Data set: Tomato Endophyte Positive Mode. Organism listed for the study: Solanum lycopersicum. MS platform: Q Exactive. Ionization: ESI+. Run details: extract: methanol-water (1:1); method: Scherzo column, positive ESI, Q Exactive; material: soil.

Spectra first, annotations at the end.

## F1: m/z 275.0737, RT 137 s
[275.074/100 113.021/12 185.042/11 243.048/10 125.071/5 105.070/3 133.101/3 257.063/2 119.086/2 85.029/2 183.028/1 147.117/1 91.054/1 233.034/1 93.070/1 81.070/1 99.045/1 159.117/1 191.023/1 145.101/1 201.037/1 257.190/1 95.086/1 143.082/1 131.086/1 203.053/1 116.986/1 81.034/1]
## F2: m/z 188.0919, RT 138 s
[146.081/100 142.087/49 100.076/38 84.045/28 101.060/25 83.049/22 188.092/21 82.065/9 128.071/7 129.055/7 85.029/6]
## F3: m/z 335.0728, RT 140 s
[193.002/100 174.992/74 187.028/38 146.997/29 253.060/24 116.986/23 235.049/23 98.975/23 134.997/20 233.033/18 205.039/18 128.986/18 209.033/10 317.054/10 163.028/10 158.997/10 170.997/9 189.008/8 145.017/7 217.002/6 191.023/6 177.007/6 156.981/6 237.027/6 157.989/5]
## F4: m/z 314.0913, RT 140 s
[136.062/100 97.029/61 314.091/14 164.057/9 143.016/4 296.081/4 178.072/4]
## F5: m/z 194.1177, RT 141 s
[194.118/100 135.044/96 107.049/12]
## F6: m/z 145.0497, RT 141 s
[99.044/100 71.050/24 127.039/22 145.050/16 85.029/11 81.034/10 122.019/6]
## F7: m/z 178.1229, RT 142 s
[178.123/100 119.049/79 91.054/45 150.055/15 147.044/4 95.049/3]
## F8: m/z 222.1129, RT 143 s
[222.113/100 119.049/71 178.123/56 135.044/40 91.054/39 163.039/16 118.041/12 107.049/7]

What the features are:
F1 (275.0737): Likely formula C9H16O8 ([M+Na]+, ion C9H16NaO8+).
Peak assignments: 81.034 C5H5O+; 81.070 C6H9+; 85.029 C4H5O2+; 91.054 C7H7+; 93.070 C7H9+; 95.086 C7H11+; 99.045 C5H7O2+; 105.070 C8H9+; 113.021 C3H6NaO3+; 183.028 C6H8NaO5+ (C3H8O3 lost); 185.042 C6H10NaO5+ (C3H6O3 lost); 201.037 C6H10NaO6+ (C3H6O2 lost); 203.053 C6H12NaO6+ (C3H4O2 lost); 243.048 C8H12NaO7+ (CH4O lost); 257.063 C9H14NaO7+ (H2O lost); 275.074 precursor
F2 (188.0919): Likely formula C8H13NO4 ([M+H]+, ion C8H14NO4+).
Peak assignments: 82.065 C5H8N+; 83.049 C5H7O+; 84.045 C4H6NO+; 85.029 C4H5O2+; 100.076 C5H10NO+ (C3H4O3 lost); 101.060 C5H9O2+ (C3H5NO2 lost); 128.071 C6H10NO2+ (C2H4O2 lost); 129.055 C6H9O3+ (C2H5NO lost); 142.087 C7H12NO2+ (CH2O2 lost); 146.081 C6H12NO3+ (C2H2O lost); 188.092 precursor
Chance of each structure for C8H13NO4 [M+H]+: 5-(acetamidomethyl)oxolane-2-carboxylic acid, CC(=O)NCC1CCC(C(=O)O)O1 (9%); 6-acetamido-2-oxohexanoic acid, CC(=O)NCCCCC(=O)C(=O)O (4%); something else (87%)
F3 (335.0728): No annotation.
F4 (314.0913): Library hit: 5'-Deoxy-5'-(methylsulfinyl)adenosine; C11H15N5O4S; [M+H]+; c1nc2c(N)ncnc2n1C1OC(CS(C)=O)C(O)C1O.
Peak assignments: 97.029 C5H5O2+; 136.062 C5H6N5+ protonated adenine; 143.016 C6H7O2S+; 164.057 C6H6N5O+; 178.072 C7H8N5O+; 314.091 precursor
F5 (194.1177): The ion is C11H16NO2+.
Peak assignments: 107.049 C7H7O+ (C4H9NO lost); 135.044 C8H7O2+ (C3H9N lost); 194.118 precursor
F6 (145.0497): The ion is C6H9O4+.
Peak assignments: 71.050 C4H7O+ (C2H2O3 lost); 81.034 C5H5O+ (CH2O2 + H2O lost); 85.029 C4H5O2+ (C2H4O2 lost); 99.044 C5H7O2+ (CH2O2 lost); 127.039 C6H7O3+ (H2O lost); 145.050 precursor
F7 (178.1229): The ion is C11H16NO+. Confidence 1.00.
Peak assignments: 91.054 C7H7+ (C4H9NO lost); 95.049 C6H7O+ (C5H9N lost); 119.049 C8H7O+ (C3H9N lost); 178.123 precursor
F8 (222.1129): The ion is C12H16NO3+. Confidence 1.00.
Peak assignments: 91.054 C7H7+; 107.049 C7H7O+; 118.041 C8H6O+•; 119.049 C8H7O+; 135.044 C8H7O2+ (C4H9NO lost); 163.039 C9H7O3+ (C3H9N lost); 178.123 C11H16NO+ (CO2 lost); 222.113 precursor
